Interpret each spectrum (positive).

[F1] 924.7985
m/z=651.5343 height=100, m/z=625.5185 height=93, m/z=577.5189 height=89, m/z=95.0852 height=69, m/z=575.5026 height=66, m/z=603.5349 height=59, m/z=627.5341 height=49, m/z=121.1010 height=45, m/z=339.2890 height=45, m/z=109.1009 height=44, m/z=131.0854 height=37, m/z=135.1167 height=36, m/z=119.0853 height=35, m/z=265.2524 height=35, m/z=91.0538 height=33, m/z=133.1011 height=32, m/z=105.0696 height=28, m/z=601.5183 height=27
triacylglycerol; TG 56:6; C59H102O6; [M+NH4]+. Sum composition; the individual chains are not resolved. Eluted at 1651 s.
Peak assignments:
  651.5343: C43H71O4+
  627.5341: C41H71O4+
  625.5185: C41H69O4+
  603.5349: C39H71O4+
  601.5183: C39H69O4+
  577.5189: C37H69O4+
  575.5026: C37H67O4+
  339.2890: C21H39O3+
  265.2524: C18H33O+
  135.1167: C10H15+
  133.1011: C10H13+
  131.0854: C10H11+
  121.1010: C9H13+
  119.0853: C9H11+
  109.1009: C8H13+
  105.0696: C8H9+
  95.0852: C7H11+
  91.0538: C7H7+

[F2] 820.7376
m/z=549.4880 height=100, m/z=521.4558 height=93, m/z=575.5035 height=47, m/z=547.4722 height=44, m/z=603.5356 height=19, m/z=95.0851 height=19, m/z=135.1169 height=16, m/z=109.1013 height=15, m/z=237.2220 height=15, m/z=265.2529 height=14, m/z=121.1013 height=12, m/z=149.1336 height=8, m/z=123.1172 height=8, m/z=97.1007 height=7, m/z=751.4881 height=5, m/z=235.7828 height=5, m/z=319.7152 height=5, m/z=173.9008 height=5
[M+NH4]+ of TG 48:2, C51H94O6 (rule-based lipid annotation). Sum composition; the individual chains are not resolved. Eluted at 1625 s.
Peak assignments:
  603.5356: C39H71O4+
  575.5035: C37H67O4+
  549.4880: C35H65O4+
  547.4722: C35H63O4+
  521.4558: C33H61O4+
  265.2529: C18H33O+
  237.2220: C16H29O+
  135.1169: C10H15+
  123.1172: C9H15+
  121.1013: C9H13+
  109.1013: C8H13+
  97.1007: C7H13+
  95.0851: C7H11+

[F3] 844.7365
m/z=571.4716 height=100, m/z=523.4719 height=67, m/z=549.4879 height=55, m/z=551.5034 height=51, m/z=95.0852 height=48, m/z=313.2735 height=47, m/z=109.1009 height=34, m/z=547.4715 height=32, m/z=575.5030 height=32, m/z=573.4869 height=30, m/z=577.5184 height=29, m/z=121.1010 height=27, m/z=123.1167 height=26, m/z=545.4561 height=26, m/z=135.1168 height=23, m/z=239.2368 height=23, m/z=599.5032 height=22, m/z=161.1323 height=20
[M+NH4]+ of TG 50:4, C53H94O6 (rule-based lipid annotation). Only the total of carbons and double bonds is known. Eluted at 1621 s.
Peak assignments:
  599.5032: C39H67O4+
  577.5184: C37H69O4+
  575.5030: C37H67O4+
  573.4869: C37H65O4+
  571.4716: C37H63O4+
  551.5034: C35H67O4+
  549.4879: C35H65O4+
  547.4715: C35H63O4+
  545.4561: C35H61O4+
  523.4719: C33H63O4+
  313.2735: C19H37O3+
  239.2368: C16H31O+
  161.1323: C12H17+
  135.1168: C10H15+
  123.1167: C9H15+
  121.1010: C9H13+
  109.1009: C8H13+
  95.0852: C7H11+

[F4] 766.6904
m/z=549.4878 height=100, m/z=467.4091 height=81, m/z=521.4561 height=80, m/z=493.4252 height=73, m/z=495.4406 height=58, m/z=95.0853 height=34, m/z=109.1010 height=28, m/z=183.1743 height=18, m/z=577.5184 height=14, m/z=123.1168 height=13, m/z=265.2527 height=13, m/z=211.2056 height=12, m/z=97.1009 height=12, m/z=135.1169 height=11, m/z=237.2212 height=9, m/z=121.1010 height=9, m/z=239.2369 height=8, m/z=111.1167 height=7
Lipid: TG 44:1 (C47H88O6, [M+NH4]+). Eluted at 1593 s.
Peak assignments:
  577.5184: C37H69O4+
  549.4878: C35H65O4+
  521.4561: C33H61O4+
  495.4406: C31H59O4+
  493.4252: C31H57O4+
  467.4091: C29H55O4+
  265.2527: C18H33O+
  239.2369: C16H31O+
  237.2212: C16H29O+
  211.2056: C14H27O+
  183.1743: C12H23O+
  135.1169: C10H15+
  123.1168: C9H15+
  121.1010: C9H13+
  111.1167: C8H15+
  109.1010: C8H13+
  97.1009: C7H13+
  95.0853: C7H11+

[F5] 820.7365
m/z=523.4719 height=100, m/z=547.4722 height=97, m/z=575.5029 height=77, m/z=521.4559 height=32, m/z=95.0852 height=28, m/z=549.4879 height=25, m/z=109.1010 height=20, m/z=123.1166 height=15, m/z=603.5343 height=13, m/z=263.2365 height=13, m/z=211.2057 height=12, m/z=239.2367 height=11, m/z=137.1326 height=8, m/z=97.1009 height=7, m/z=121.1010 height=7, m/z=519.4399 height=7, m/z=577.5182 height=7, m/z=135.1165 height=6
Level 3: TG 48:2 | C51H94O6 | [M+NH4]+. Only the total of carbons and double bonds is known. Eluted at 1634 s.
Peak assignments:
  603.5343: C39H71O4+
  577.5182: C37H69O4+
  575.5029: C37H67O4+
  549.4879: C35H65O4+
  547.4722: C35H63O4+
  523.4719: C33H63O4+
  521.4559: C33H61O4+
  519.4399: C33H59O4+
  263.2365: C18H31O+
  239.2367: C16H31O+
  211.2057: C14H27O+
  137.1326: C10H17+
  135.1165: C10H15+
  123.1166: C9H15+
  121.1010: C9H13+
  109.1010: C8H13+
  97.1009: C7H13+
  95.0852: C7H11+

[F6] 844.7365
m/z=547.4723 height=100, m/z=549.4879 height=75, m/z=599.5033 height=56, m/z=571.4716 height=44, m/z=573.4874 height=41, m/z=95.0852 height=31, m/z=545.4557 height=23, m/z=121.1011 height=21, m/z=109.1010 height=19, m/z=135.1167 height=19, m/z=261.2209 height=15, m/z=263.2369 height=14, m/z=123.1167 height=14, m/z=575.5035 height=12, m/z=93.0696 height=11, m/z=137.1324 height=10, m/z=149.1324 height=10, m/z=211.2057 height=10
[M+NH4]+ of TG 50:4, C53H94O6 (rule-based lipid annotation). Only the total of carbons and double bonds is known. Eluted at 1610 s.
Peak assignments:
  599.5033: C39H67O4+
  575.5035: C37H67O4+
  573.4874: C37H65O4+
  571.4716: C37H63O4+
  549.4879: C35H65O4+
  547.4723: C35H63O4+
  545.4557: C35H61O4+
  263.2369: C18H31O+
  261.2209: C18H29O+
  211.2057: C14H27O+
  149.1324: C11H17+
  137.1324: C10H17+
  135.1167: C10H15+
  123.1167: C9H15+
  121.1011: C9H13+
  109.1010: C8H13+
  95.0852: C7H11+
  93.0696: C7H9+

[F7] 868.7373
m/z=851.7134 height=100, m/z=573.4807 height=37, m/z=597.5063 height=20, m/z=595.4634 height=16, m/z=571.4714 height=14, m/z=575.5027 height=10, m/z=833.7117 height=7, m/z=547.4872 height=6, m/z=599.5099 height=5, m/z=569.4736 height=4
Best ion formula, uncertain: C55H98NO6+. Eluted at 1589 s.
Peak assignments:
  851.7134: C55H95O6+ (NH3 lost)
  597.5063: C36H69O6+
  575.5027: C37H67O4+
  571.4714: C37H63O4+
  547.4872: C39H63O+

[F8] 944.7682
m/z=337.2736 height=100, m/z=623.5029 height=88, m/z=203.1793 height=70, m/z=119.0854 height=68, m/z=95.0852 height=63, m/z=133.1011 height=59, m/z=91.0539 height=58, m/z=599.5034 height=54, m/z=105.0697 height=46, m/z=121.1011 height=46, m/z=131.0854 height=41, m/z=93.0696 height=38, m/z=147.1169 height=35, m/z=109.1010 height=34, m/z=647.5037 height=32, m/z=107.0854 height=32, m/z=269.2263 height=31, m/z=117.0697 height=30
Level 3: TG 58:10 | C61H98O6 | [M+NH4]+. Sum composition; the individual chains are not resolved. Eluted at 1590 s.
Peak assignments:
  647.5037: C43H67O4+
  623.5029: C41H67O4+
  599.5034: C39H67O4+
  337.2736: C21H37O3+
  269.2263: C20H29+
  203.1793: C15H23+
  147.1169: C11H15+
  133.1011: C10H13+
  131.0854: C10H11+
  121.1011: C9H13+
  119.0854: C9H11+
  117.0697: C9H9+
  109.1010: C8H13+
  107.0854: C8H11+
  105.0697: C8H9+
  95.0852: C7H11+
  93.0696: C7H9+
  91.0539: C7H7+

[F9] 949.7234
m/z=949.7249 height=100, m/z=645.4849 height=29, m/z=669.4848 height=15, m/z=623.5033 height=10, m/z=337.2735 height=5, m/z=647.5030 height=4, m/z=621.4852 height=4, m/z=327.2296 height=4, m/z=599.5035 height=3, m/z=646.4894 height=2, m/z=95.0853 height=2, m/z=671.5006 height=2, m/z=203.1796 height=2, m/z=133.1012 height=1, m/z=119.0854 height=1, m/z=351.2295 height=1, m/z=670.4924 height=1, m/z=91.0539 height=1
Best ion formula, uncertain: C61H98NaO6+. Eluted at 1592 s.
Peak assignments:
  949.7249: C61H98NaO6+ precursor
  623.5033: C41H67O4+
  599.5035: C39H67O4+
  351.2295: C22H32NaO2+
  337.2735: C21H37O3+
  327.2296: C20H32NaO2+
  203.1796: C15H23+
  133.1012: C10H13+
  119.0854: C9H11+
  95.0853: C7H11+
  91.0539: C7H7+

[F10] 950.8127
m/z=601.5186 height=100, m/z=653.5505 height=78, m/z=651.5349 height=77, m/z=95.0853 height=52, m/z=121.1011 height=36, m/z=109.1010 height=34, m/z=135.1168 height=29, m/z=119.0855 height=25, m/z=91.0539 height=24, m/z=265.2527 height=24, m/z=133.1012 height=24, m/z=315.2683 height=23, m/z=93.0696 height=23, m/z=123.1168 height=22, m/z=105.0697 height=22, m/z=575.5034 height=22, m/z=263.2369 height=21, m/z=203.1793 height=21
Level 3: TG 58:7 | C61H104O6 | [M+NH4]+. Sum composition; the individual chains are not resolved. Eluted at 1649 s.
Peak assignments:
  653.5505: C43H73O4+
  651.5349: C43H71O4+
  601.5186: C39H69O4+
  575.5034: C37H67O4+
  315.2683: C22H35O+
  265.2527: C18H33O+
  263.2369: C18H31O+
  203.1793: C15H23+
  135.1168: C10H15+
  133.1012: C10H13+
  123.1168: C9H15+
  121.1011: C9H13+
  119.0855: C9H11+
  109.1010: C8H13+
  105.0697: C8H9+
  95.0853: C7H11+
  93.0696: C7H9+
  91.0539: C7H7+

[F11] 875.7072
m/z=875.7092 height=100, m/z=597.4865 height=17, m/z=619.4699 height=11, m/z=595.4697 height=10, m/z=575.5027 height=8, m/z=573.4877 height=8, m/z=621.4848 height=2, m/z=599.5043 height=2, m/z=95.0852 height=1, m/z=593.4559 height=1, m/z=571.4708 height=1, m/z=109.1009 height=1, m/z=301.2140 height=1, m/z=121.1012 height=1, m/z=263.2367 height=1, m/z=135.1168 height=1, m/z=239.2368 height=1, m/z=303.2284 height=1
Ion C55H96NaO6+, likely [M+Na]+ of C55H96O6; structure open. (p = 0.97). Eluted at 1615 s.
Peak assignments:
  875.7092: C55H96NaO6+ precursor
  619.4699: C39H64NaO4+
  599.5043: C39H67O4+
  573.4877: C37H65O4+
  301.2140: C18H30NaO2+
  263.2367: C18H31O+
  135.1168: C10H15+
  121.1012: C9H13+
  109.1009: C8H13+
  95.0852: C7H11+

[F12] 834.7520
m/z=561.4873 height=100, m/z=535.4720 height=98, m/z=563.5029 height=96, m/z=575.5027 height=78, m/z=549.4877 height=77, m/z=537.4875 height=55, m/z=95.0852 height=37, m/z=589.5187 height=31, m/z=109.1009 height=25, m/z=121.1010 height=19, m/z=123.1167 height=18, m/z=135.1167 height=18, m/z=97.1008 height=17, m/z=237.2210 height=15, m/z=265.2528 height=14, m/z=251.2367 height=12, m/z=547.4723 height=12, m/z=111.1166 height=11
triacylglycerol; TG 49:2; C52H96O6; [M+NH4]+. Sum composition; the individual chains are not resolved. Eluted at 1643 s.
Peak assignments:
  589.5187: C38H69O4+
  575.5027: C37H67O4+
  563.5029: C36H67O4+
  561.4873: C36H65O4+
  549.4877: C35H65O4+
  547.4723: C35H63O4+
  537.4875: C34H65O4+
  535.4720: C34H63O4+
  265.2528: C18H33O+
  251.2367: C17H31O+
  237.2210: C16H29O+
  135.1167: C10H15+
  123.1167: C9H15+
  121.1010: C9H13+
  111.1166: C8H15+
  109.1009: C8H13+
  97.1008: C7H13+
  95.0852: C7H11+

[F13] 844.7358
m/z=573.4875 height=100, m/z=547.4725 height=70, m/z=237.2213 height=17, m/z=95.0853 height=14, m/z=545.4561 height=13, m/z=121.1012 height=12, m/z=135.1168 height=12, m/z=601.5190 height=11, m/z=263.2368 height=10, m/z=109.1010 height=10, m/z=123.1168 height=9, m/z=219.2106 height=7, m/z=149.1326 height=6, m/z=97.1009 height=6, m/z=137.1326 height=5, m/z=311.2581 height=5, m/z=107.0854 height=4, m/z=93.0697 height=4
triacylglycerol; TG 50:4; C53H94O6; [M+NH4]+. Sum composition; the individual chains are not resolved. Eluted at 1599 s.
Peak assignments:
  601.5190: C39H69O4+
  573.4875: C37H65O4+
  547.4725: C35H63O4+
  545.4561: C35H61O4+
  311.2581: C19H35O3+
  263.2368: C18H31O+
  237.2213: C16H29O+
  219.2106: C16H27+
  149.1326: C11H17+
  137.1326: C10H17+
  135.1168: C10H15+
  123.1168: C9H15+
  121.1012: C9H13+
  109.1010: C8H13+
  97.1009: C7H13+
  95.0853: C7H11+

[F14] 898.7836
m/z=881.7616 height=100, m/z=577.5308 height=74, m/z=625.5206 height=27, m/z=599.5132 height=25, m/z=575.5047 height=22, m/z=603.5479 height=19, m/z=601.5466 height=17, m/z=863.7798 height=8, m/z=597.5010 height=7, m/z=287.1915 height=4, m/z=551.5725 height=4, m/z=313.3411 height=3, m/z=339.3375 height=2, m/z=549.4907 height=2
Composition C57H104NO6+; not identified further. (p = 0.98). Eluted at 1651 s.
Peak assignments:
  881.7616: C57H101O6+ (NH3 lost)
  625.5206: C41H69O4+
  575.5047: C37H67O4+

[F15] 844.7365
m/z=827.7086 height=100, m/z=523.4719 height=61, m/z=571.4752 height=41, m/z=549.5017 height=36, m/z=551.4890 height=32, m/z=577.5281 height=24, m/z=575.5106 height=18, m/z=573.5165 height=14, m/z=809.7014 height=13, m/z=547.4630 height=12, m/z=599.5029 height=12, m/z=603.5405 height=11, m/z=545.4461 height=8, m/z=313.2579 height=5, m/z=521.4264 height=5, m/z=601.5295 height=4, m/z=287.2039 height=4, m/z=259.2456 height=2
Composition C53H98NO6+; not identified further. (p = 1.00). Eluted at 1621 s.
Peak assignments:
  827.7086: C53H95O6+ (NH3 lost)
  809.7014: C53H93O5+ (H2O + NH3 lost)
  599.5029: C39H67O4+
  523.4719: C33H63O4+

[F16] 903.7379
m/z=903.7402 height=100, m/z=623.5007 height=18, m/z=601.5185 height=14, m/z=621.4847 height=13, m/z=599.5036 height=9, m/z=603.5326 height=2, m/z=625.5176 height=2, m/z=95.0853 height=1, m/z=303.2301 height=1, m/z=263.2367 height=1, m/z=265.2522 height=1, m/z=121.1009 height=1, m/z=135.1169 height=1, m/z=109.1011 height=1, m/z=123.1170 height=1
Ion C57H100NaO6+, likely [M+Na]+ of C57H100O6; structure open. Likely class: Glycerolipids. (p = 0.98). Eluted at 1639 s.
Peak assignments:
  903.7402: C57H100NaO6+ precursor
  599.5036: C39H67O4+
  303.2301: C18H32NaO2+
  265.2522: C18H33O+
  263.2367: C18H31O+
  135.1169: C10H15+
  123.1170: C9H15+
  121.1009: C9H13+
  109.1011: C8H13+
  95.0853: C7H11+

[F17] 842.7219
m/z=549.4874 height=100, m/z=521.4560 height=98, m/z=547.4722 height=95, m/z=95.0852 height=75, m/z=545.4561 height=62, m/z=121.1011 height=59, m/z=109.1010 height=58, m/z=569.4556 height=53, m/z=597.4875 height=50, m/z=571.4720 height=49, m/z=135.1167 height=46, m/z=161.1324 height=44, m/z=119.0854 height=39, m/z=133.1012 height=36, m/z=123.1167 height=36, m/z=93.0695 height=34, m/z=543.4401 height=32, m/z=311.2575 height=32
triacylglycerol; TG 50:5; C53H92O6; [M+NH4]+. Eluted at 1589 s.
Peak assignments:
  597.4875: C39H65O4+
  571.4720: C37H63O4+
  569.4556: C37H61O4+
  549.4874: C35H65O4+
  547.4722: C35H63O4+
  545.4561: C35H61O4+
  543.4401: C35H59O4+
  521.4560: C33H61O4+
  311.2575: C19H35O3+
  161.1324: C12H17+
  135.1167: C10H15+
  133.1012: C10H13+
  123.1167: C9H15+
  121.1011: C9H13+
  119.0854: C9H11+
  109.1010: C8H13+
  95.0852: C7H11+
  93.0695: C7H9+

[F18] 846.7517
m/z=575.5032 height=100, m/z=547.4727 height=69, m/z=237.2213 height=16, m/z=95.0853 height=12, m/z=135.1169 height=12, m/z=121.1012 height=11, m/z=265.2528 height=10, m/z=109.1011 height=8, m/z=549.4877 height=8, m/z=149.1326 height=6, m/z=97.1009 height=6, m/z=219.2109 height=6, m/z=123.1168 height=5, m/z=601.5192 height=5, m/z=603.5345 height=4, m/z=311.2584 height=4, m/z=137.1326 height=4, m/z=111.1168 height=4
Lipid: TG 50:3 (C53H96O6, [M+NH4]+). Eluted at 1627 s.
Peak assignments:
  603.5345: C39H71O4+
  601.5192: C39H69O4+
  575.5032: C37H67O4+
  549.4877: C35H65O4+
  547.4727: C35H63O4+
  311.2584: C19H35O3+
  265.2528: C18H33O+
  237.2213: C16H29O+
  219.2109: C16H27+
  149.1326: C11H17+
  137.1326: C10H17+
  135.1169: C10H15+
  123.1168: C9H15+
  121.1012: C9H13+
  109.1011: C8H13+
  97.1009: C7H13+
  95.0853: C7H11+

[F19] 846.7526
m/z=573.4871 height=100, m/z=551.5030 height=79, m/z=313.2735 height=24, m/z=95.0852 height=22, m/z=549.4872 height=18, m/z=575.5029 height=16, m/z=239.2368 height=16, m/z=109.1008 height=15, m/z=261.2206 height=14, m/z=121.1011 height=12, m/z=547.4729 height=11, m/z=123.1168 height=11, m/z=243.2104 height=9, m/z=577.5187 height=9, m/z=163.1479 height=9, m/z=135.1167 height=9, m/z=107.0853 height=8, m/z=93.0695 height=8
Level 3: TG 50:3 | C53H96O6 | [M+NH4]+. Eluted at 1646 s.
Peak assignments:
  577.5187: C37H69O4+
  575.5029: C37H67O4+
  573.4871: C37H65O4+
  551.5030: C35H67O4+
  549.4872: C35H65O4+
  547.4729: C35H63O4+
  313.2735: C19H37O3+
  261.2206: C18H29O+
  243.2104: C18H27+
  239.2368: C16H31O+
  163.1479: C12H19+
  135.1167: C10H15+
  123.1168: C9H15+
  121.1011: C9H13+
  109.1008: C8H13+
  107.0853: C8H11+
  95.0852: C7H11+
  93.0695: C7H9+

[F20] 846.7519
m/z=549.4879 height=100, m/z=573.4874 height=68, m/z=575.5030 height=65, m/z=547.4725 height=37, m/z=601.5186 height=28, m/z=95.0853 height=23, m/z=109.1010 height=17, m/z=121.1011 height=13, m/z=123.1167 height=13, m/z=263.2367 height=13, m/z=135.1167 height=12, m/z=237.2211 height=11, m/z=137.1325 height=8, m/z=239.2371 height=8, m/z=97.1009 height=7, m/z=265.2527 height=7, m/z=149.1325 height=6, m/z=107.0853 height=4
Level 3: TG 50:3 | C53H96O6 | [M+NH4]+. Eluted at 1636 s.
Peak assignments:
  601.5186: C39H69O4+
  575.5030: C37H67O4+
  573.4874: C37H65O4+
  549.4879: C35H65O4+
  547.4725: C35H63O4+
  265.2527: C18H33O+
  263.2367: C18H31O+
  239.2371: C16H31O+
  237.2211: C16H29O+
  149.1325: C11H17+
  137.1325: C10H17+
  135.1167: C10H15+
  123.1167: C9H15+
  121.1011: C9H13+
  109.1010: C8H13+
  107.0853: C8H11+
  97.1009: C7H13+
  95.0853: C7H11+

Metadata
Organism: Homo sapiens
Instrument: LTQ Velos ETD
Sample: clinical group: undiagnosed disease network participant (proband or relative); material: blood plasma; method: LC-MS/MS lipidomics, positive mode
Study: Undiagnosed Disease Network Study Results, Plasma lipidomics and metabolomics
